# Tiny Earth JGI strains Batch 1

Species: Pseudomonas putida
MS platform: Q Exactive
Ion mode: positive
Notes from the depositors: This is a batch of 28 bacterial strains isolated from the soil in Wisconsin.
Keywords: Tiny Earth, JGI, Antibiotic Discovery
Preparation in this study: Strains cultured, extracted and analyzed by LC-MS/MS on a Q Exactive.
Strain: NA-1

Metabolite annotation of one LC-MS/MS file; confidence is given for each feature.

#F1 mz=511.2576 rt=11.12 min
70.0660;35 (C4H8N+)
116.0713;4 (C5H10NO2+)
130.0654;11 (C9H8N+)
227.1185;76 (C14H15N2O+)
229.1552;13 (C11H21N2O3+)
255.1135;100 (C15H15N2O2+)
283.1083;38 (C16H15N2O3+)
380.1618;7 (C21H22N3O4+)
-> C27H35N4O6+; most likely C27H34N4O6 as [M+H]+. No structure assigned.

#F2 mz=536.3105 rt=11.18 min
70.0660;100 (C4H8N+)
86.0973;9 (C5H12N+)
116.0713;7 (C5H10NO2+)
126.0555;4
229.1554;69 (C11H21N2O3+)
308.1614;5 (C15H22N3O4+)
326.2083;100 (C16H28N3O4+)
-> C26H42N5O7+; most likely C26H41N5O7 as [M+H]+. No structure assigned. Class: Polypeptides.
Structure candidates for C26H41N5O7 [M+H]+, most likely first: CC(C)CC(NC(=O)C1CCCN1C(=O)C1CCCN1C(=O)C(NC(=O)C1CCC(=O)N1)C(C)C)C(=O)O (in silico) 8%; CCC(C)C(NC(=O)C1CCCN1C(=O)C1CCCN1C(=O)C(NC(=O)C1CCC(=O)N1)C(C)C)C(=O)O (in silico) 5%; other 87%

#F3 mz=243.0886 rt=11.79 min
70.0661;2
123.1175;1
132.1019;1
144.0448;1 (C9H6NO+)
152.0587;3 (C7H8N2O2+•)
159.1267;1
172.0876;11 (C10H10N3+)
187.1233;1
198.0670;1 (C11H8N3O+)
200.0827;3 (C11H10N3O+)
215.1188;3
216.0774;12 (C11H10N3O2+)
225.1031;1
243.0884;100 (C12H11N4O2+ (precursor))
-> C12H10N4O2, seen as [M+H]+; assigned to lumichrome, Cc1cc2nc3[nH]c(=O)[nH]c(=O)c3nc2cc1C. Class: Pteridines and derivatives.
Structure candidates for C12H10N4O2 [M+H]+, most likely first: lumichrome, Cc1cc2nc3[nH]c(=O)[nH]c(=O)c3nc2cc1C 91%; other 9%

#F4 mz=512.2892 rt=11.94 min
70.0660;100 (C4H8N+)
109.0767;24 (C6H9N2+)
136.0762;17 (C8H10NO+)
201.1395;10 (C13H17N2+)
227.1184;12 (C14H15N2O+)
228.1222;16 (C9H16N4O3+•)
229.1341;7 (C14H17N2O+)
229.1553;54 (C11H21N2O3+)
241.1553;6 (C12H21N2O3+)
255.1134;13 (C15H15N2O2+)
256.1171;20 (C10H16N4O4+•)
256.1449;7 (C15H18N3O+)
257.1288;13 (C15H17N2O2+)
284.1120;7
-> C27H38N5O5+; most likely C27H37N5O5 as [M+H]+. No structure assigned.

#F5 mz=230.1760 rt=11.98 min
70.0660;8 (C4H8N+)
71.0864;17 (C5H11+)
86.0972;100 (C5H12N+)
99.0812;13 (C6H11O+)
132.1024;76 (C6H14NO2+)
146.0605;8
159.0686;8
162.0553;7
174.0552;6
182.1013;12
184.0764;9
185.0841;15
198.0920;7
212.1074;9
-> C12H24NO3+; most likely C12H23NO3 as [M+H]+. No structure assigned. Class: Carboxylic acids and derivatives.

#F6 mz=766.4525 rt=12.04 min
70.0661;42 (C4H8N+)
150.9353;3
153.1390;5 (C9H17N2+)
181.1339;10 (C10H17N2O+)
195.1142;3
209.1292;30 (C11H17N2O2+)
229.1551;4
258.7347;4
263.1399;47 (C14H19N2O3+)
308.1980;16 (C16H26N3O3+)
360.1927;100 (C19H26N3O4+)
393.9636;3
649.9545;4
688.0875;3
-> C40H60N7O8+; most likely C40H59N7O8 as [M+H]+. No structure assigned.

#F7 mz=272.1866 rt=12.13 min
82.8689;3
98.9763;4
109.1020;4
120.9137;3
158.0606;6
195.1386;100 (C12H19O2+)
247.0628;3
254.2122;4
255.1599;69 (C14H23O4+)
272.1867;5 (C14H26NO4+ (precursor))
-> C14H26NO4+; most likely C14H22O4 as [M+NH4]+. No structure assigned.

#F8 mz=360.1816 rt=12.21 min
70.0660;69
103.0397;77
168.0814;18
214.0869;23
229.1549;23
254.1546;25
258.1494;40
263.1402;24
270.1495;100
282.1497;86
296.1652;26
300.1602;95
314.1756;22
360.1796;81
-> No annotation.

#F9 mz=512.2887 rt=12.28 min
70.0660;76 (C4H8N+)
109.0767;43 (C6H9N2+)
132.0814;14 (C9H10N+)
183.1499;4 (C10H19N2O+)
201.1393;20 (C13H17N2+)
229.1342;7 (C14H17N2O+)
229.1553;100 (C11H21N2O3+)
241.1553;5 (C12H21N2O3+)
256.1456;9 (C15H18N3O+)
257.1296;17 (C15H17N2O2+)
284.1404;6 (C16H18N3O2+)
476.2290;7
485.2776;8 (C26H37N4O5+)
-> C27H38N5O5+; most likely C27H37N5O5 as [M+H]+. No structure assigned.

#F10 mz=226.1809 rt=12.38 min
67.0551;10 (C5H7+)
69.0708;12 (C5H9+)
81.0707;24 (C6H9+)
83.0863;28 (C6H11+)
95.0863;21 (C7H11+)
97.1019;18 (C7H13+)
107.0862;18 (C8H11+)
121.1018;16 (C9H13+)
163.1486;33 (C12H19+)
180.1752;67 (C12H22N+)
181.1593;11 (C12H21O+)
198.1859;11 (C12H24NO+)
208.0591;42
226.1808;100 (C13H24NO2+ (precursor))
-> The ion is C13H24NO2+.
Structure candidates, most likely first: 13-amino-13-oxotridecanoic acid, NC(=O)CCCCCCCCCCCC(=O)O as [M+H-H2O]+ (in silico) 9%; azacyclotetradecane-2,14-dione, O=C1CCCCCCCCCCCC(=O)N1 as [M+H]+ 3%; 12-(methylamino)-12-oxododecanoic acid, CNC(=O)CCCCCCCCCCC(=O)O as [M+H-H2O]+ 3%; other 85%

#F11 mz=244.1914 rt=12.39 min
57.0708;8 (C4H9+)
70.0660;5 (C4H8N+)
81.0706;6 (C6H9+)
83.0862;6 (C6H11+)
86.0972;14 (C5H12N+)
95.0863;7 (C7H11+)
97.1019;5 (C7H13+)
107.0861;5 (C8H11+)
121.1018;5 (C9H13+)
132.1022;5 (C6H14NO2+)
163.1483;9 (C12H19+)
180.1752;19 (C12H22N+)
198.1860;6 (C12H24NO+)
226.1807;100 (C13H24NO2+)
-> C13H26NO3+; most likely C13H25NO3 as [M+H]+. No structure assigned. Class: Fatty Acyls.
Structure candidates for C13H25NO3 [M+H]+, most likely first: 13-amino-13-oxotridecanoic acid, NC(=O)CCCCCCCCCCCC(=O)O (in silico) 21%; other 79%

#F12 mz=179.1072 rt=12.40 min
57.0344;20 (C3H5O+)
98.9760;10
104.9640;16
105.0705;46 (C8H9+)
109.0654;19 (C7H9O+)
119.0195;12
132.9587;21
133.0350;38
133.0652;100 (C9H9O+)
150.9693;16
151.0456;8
151.0758;34 (C9H11O2+)
161.0965;32 (C11H13O+)
179.1072;46 (C11H15O2+ (precursor))
-> C11H15O2+; most likely C11H14O2 as [M+H]+. No structure assigned.

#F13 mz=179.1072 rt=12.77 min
57.0344;15 (C3H5O+)
104.9640;12
105.0705;46 (C8H9+)
109.0654;19 (C7H9O+)
119.0195;8
132.9587;12
133.0350;22
133.0652;100 (C9H9O+)
137.0965;7 (C9H13O+)
150.9693;10
151.0455;5
151.0758;32 (C9H11O2+)
161.0965;29 (C11H13O+)
179.1072;33 (C11H15O2+ (precursor))
-> C11H15O2+; most likely C11H14O2 as [M+H]+. No structure assigned.

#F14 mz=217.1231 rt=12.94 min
67.0552;9 (C5H7+)
95.0499;23 (C6H7O+)
107.0498;10 (C7H7O+)
111.0448;5 (C6H7O2+)
135.0810;16 (C9H11O+)
147.0810;10 (C10H11O+)
155.0708;7
161.0967;24 (C11H13O+)
171.0811;6 (C12H11O+)
173.0815;5
189.0917;18 (C12H13O2+)
189.1281;13 (C13H17O+)
199.1124;7 (C14H15O+)
217.1231;100 (C14H17O2+ (precursor))
-> The ion is C14H17O2+.

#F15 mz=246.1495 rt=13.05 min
94.0659;33 (C6H8N+)
111.0447;100 (C6H7O2+)
146.0605;21 (C9H8NO+)
158.0969;6 (C11H12N+)
186.0920;19 (C12H12NO+)
204.1026;21 (C12H14NO2+)
246.1497;26 (C15H20NO2+ (precursor))
-> The ion is C15H20NO2+.

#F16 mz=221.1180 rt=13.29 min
57.0708;11 (C4H9+)
73.0477;11
85.0292;18 (C4H5O2+)
91.0581;9
98.9760;7
133.1016;8 (C10H13+)
137.0602;8 (C8H9O2+)
161.0966;39 (C11H13O+)
165.0553;8 (C9H9O3+)
175.1125;22 (C12H15O+)
179.1072;19 (C11H15O2+)
193.1229;6 (C12H17O2+)
203.1073;6 (C13H15O2+)
221.1179;100 (C13H17O3+ (precursor))
-> The ion is C13H17O3+.

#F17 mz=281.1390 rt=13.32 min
55.0552;4
57.0345;12 (C3H5O+)
61.0293;10 (C2H5O2+)
69.0344;39 (C4H5O+)
83.0500;14 (C5H7O+)
85.0292;15 (C4H5O2+)
91.0398;9 (C3H7O3+)
99.0448;4
107.0862;55 (C8H11+)
111.0447;15 (C6H7O2+)
119.0861;8 (C9H11+)
129.0552;11 (C6H9O3+)
135.0809;100 (C9H11O+)
147.0656;9 (C6H11O4+)
-> The ion is C15H21O5+.
Structure candidates for C15H22O6 [M+H-H2O]+, most likely first: Cc1ccc(C2OC(CO)C(O)C(C(O)CO)O2)cc1C 27%; Cc1ccc(C2OCC(O)C(C(O)C(O)CO)O2)cc1C 9%; Cc1ccc(C2OCC(O)C(C(O)C(O)CO)O2)c(C)c1 7%; other 57%

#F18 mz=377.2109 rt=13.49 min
69.0707;6 (C5H9+)
81.0706;7 (C6H9+)
83.0863;16 (C6H11+)
97.1019;18 (C7H13+)
116.0171;28 (C4H6NOS+)
144.0118;24 (C5H6NO2S+)
162.0224;85 (C5H8NO3S+)
163.1484;10 (C12H19+)
181.1593;100 (C12H21O+)
256.1735;14 (C14H26NOS+)
274.1848;10 (C14H28NO2S+)
284.1686;11 (C15H26NO2S+)
360.1850;8 (C17H30NO5S+)
377.2118;9 (C17H33N2O5S+ (precursor))
-> C17H33N2O5S+; most likely C17H32N2O5S as [M+H]+. No structure assigned. Class: Carboxylic acids and derivatives.
Structure candidates for C17H32N2O5S [M+H]+, most likely first: CCCCCCCCCC(O)CC(=O)NC(CS)C(=O)NCC(=O)O (in silico) 10%; other 90%

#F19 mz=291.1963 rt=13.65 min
67.0550;7 (C5H7+)
79.0550;11 (C6H7+)
81.0706;10 (C6H9+)
93.0706;16 (C7H9+)
107.0861;7 (C8H11+)
121.1018;13 (C9H13+)
133.1017;5 (C10H13+)
135.1172;10 (C10H15+)
149.0966;6 (C10H13O+)
243.2522;8
245.1909;6
255.1752;6 (C18H23O+)
273.1855;18 (C18H25O2+)
291.1960;100 (C18H27O3+ (precursor))
-> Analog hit: FA 18:3;O | [M+H-H2O]+ | delta +13.9793 | +O -H2. (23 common, 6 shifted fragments) That gives C18H27O3+. The link is tentative.

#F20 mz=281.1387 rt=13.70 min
57.0344;14 (C3H5O+)
61.0293;11 (C2H5O2+)
69.0344;37 (C4H5O+)
81.0343;5 (C5H5O+)
83.0499;12 (C5H7O+)
85.0292;14 (C4H5O2+)
91.0397;9 (C3H7O3+)
99.0447;3
107.0861;47 (C8H11+)
111.0446;11 (C6H7O2+)
119.0861;7 (C9H11+)
129.0551;11 (C6H9O3+)
135.0809;100 (C9H11O+)
147.0656;8 (C6H11O4+)
-> The ion is C15H21O5+.
Structure candidates for C15H22O6 [M+H-H2O]+, most likely first: Cc1ccc(C2OC(CO)C(O)C(C(O)CO)O2)cc1C 27%; Cc1ccc(C2OCC(O)C(C(O)C(O)CO)O2)cc1C 9%; Cc1ccc(C2OCC(O)C(C(O)C(O)CO)O2)c(C)c1 7%; other 57%

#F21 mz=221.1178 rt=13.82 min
57.0344;5 (C3H5O+)
57.0708;16 (C4H9+)
85.0292;100 (C4H5O2+)
91.0581;4
133.1018;8 (C10H13+)
137.0600;3
160.0888;6
161.0965;18 (C11H13O+)
165.0916;5 (C10H13O2+)
175.1124;53 (C12H15O+)
188.0838;5
193.1232;4 (C12H17O2+)
203.1075;9 (C13H15O2+)
221.1178;20 (C13H17O3+ (precursor))
-> The ion is C13H17O3+.

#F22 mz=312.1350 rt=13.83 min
185.0715;27 (C11H9N2O+)
213.0666;22 (C12H9N2O2+)
248.1189;10 (C16H14N3+)
266.1295;100 (C16H16N3O+)
294.1858;23
312.1351;34 (C17H18N3O3+ (precursor))
-> C17H18N3O3+; most likely C17H17N3O3 as [M+H]+. No structure assigned.
Structure candidates for C17H17N3O3 [M+H]+, most likely first: CC(C)C(NC(=O)c1cc2c(cn1)[nH]c1ccccc12)C(=O)O 31%; CC(C)C(NC(=O)c1nccc2c1[nH]c1ccccc12)C(=O)O (in silico) 9%; other 60%

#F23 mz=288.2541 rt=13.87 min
57.0708;12 (C4H9+)
62.0610;6 (C2H8NO+)
70.0660;9 (C4H8N+)
71.0864;7 (C5H11+)
85.1020;6 (C6H13+)
88.0765;27 (C4H10NO+)
106.0869;48 (C4H12NO2+)
116.0714;11 (C5H10NO2+)
228.2329;100 (C14H30NO+)
270.1864;16
270.2802;9
288.2547;67 (C16H34NO3+ (precursor))
-> C16H34NO3+; most likely C16H33NO3 as [M+H]+. No structure assigned.

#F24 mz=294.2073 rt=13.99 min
57.0708;30 (C4H9+)
120.0449;10 (C7H6NO+)
121.0481;5
127.1123;5 (C8H15O+)
161.0965;26 (C11H13O+)
165.0549;13 (C9H9O3+)
175.1124;6 (C12H15O+)
179.1075;7 (C11H15O2+)
203.1073;36
221.1178;100 (C13H17O3+)
-> The ion is C17H28NO3+. Class: Benzene and substituted derivatives.

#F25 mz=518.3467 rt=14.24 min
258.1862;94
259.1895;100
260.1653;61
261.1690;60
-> Not annotated.

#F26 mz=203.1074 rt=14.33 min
121.0654;3
133.1017;4 (C10H13+)
145.0652;5 (C10H9O+)
159.0808;3
161.0965;94 (C11H13O+)
174.0682;4
175.0760;5 (C11H11O2+)
175.1122;15 (C12H15O+)
185.0967;14 (C13H13O+)
203.1072;100 (C13H15O2+ (precursor))
-> The ion is C13H15O2+.

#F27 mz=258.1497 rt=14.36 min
69.0708;3 (C5H9+)
143.0734;8 (C10H9N+•)
144.0813;9 (C10H10N+)
146.0606;4 (C9H8NO+)
156.0813;19 (C11H10N+)
159.0683;4 (C10H9NO+•)
162.0553;1 (C9H8NO2+)
170.0972;4 (C12H12N+)
172.0760;1 (C11H10NO+)
198.0919;2 (C13H12NO+)
202.0869;3 (C12H12NO2+)
212.1440;29 (C15H18N+)
258.1496;100 (C16H20NO2+ (precursor))
-> C16H20NO2+; most likely C16H19NO2 as [M+H]+. No structure assigned. Class: Carboxylic acids and derivatives.
Structure candidates for C16H19NO2 [M+H]+, most likely first: 4-methyl-2-(naphthalen-2-ylamino)pentanoic acid, CC(C)CC(Nc1ccc2ccccc2c1)C(=O)O 15%; other 85%

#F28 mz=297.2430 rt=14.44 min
67.0551;49 (C5H7+)
69.0708;100 (C5H9+)
81.0707;79 (C6H9+)
83.0863;98 (C6H11+)
93.0706;83 (C7H9+)
95.0863;98 (C7H11+)
97.1019;66 (C7H13+)
101.0240;59 (C4H5O3+)
107.0862;62 (C8H11+)
109.1018;57 (C8H13+)
111.0447;60 (C6H7O2+)
121.1018;50 (C9H13+)
243.2114;53 (C18H27+)
279.2325;94 (C18H31O2+)
-> The ion is C18H33O3+.

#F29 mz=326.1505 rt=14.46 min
185.0715;31 (C11H9N2O+)
212.0825;3
213.0664;32 (C12H9N2O2+)
224.0825;4
280.1451;100 (C17H18N3O+)
326.1506;47 (C18H20N3O3+ (precursor))
-> C18H20N3O3+; most likely C18H19N3O3 as [M+H]+. No structure assigned.
Structure candidates for C18H19N3O3 [M+H]+, most likely first: CCC(C)C(NC(=O)c1cc2c(cn1)[nH]c1ccccc12)C(=O)O 5%; CC(C)CC(NC(=O)c1nccc2c1[nH]c1ccccc12)C(=O)O (in silico) 4%; CC(C)CC(NC(=O)c1cc2c(cn1)[nH]c1ccccc12)C(=O)O 3%; other 88%

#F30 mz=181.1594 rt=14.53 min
55.0552;31 (C4H7+)
69.0708;34 (C5H9+)
81.0707;39 (C6H9+)
83.0863;51 (C6H11+)
93.0707;20 (C7H9+)
95.0863;31 (C7H11+)
97.1019;37 (C7H13+)
98.9761;38
107.0862;42 (C8H11+)
109.1018;18 (C8H13+)
116.9865;23
121.1018;31 (C9H13+)
163.1486;100 (C12H19+)
181.1593;94 (C12H21O+ (precursor))
-> The ion is C12H21O+.

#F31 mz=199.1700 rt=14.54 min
55.0552;36 (C4H7+)
57.0708;37 (C4H9+)
69.0708;59 (C5H9+)
74.0973;21
81.0707;46 (C6H9+)
83.0864;100 (C6H11+)
93.0706;26 (C7H9+)
95.0862;29 (C7H11+)
97.0654;22 (C6H9O+)
97.1019;58 (C7H13+)
107.0862;50 (C8H11+)
121.1018;28 (C9H13+)
163.1486;89 (C12H19+)
181.1595;32 (C12H21O+)
-> The ion is C12H23O2+.
Structure candidates, most likely first: 5-Dodecanolide, CCCCCCCC1CCCC(=O)O1 as [M+H]+ 30%; 3-hydroxylauric acid, CCCCCCCCCC(O)CC(=O)O as [M+H-H2O]+ 3%; other 67%

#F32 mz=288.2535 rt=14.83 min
57.0708;4 (C4H9+)
70.0661;8 (C4H8N+)
88.0765;52 (C4H10NO+)
106.0870;100 (C4H12NO2+)
227.2013;22 (C14H27O2+)
270.2436;4 (C16H32NO2+)
288.2542;15 (C16H34NO3+ (precursor))
-> Putatively Lauryl diethanolamide (C16H33NO3, [M+H]+): CCCCCCCCCCCC(=O)N(CCO)CCO Chain, branch and double-bond positions are not determined. Belongs to Fatty Acyls.

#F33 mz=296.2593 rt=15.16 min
57.0708;100 (C4H9+)
67.0551;21 (C5H7+)
71.0865;73 (C5H11+)
81.0707;58 (C6H9+)
95.0863;39 (C7H11+)
109.1018;19 (C8H13+)
121.1019;66 (C9H13+)
141.1278;99 (C9H17O+)
153.1280;48 (C10H17O+)
159.0685;16
183.1387;63 (C11H19O2+)
261.2230;15 (C18H29O+)
279.2328;70 (C18H31O2+)
296.2591;41 (C18H34NO2+ (precursor))
-> The ion is C18H34NO2+.
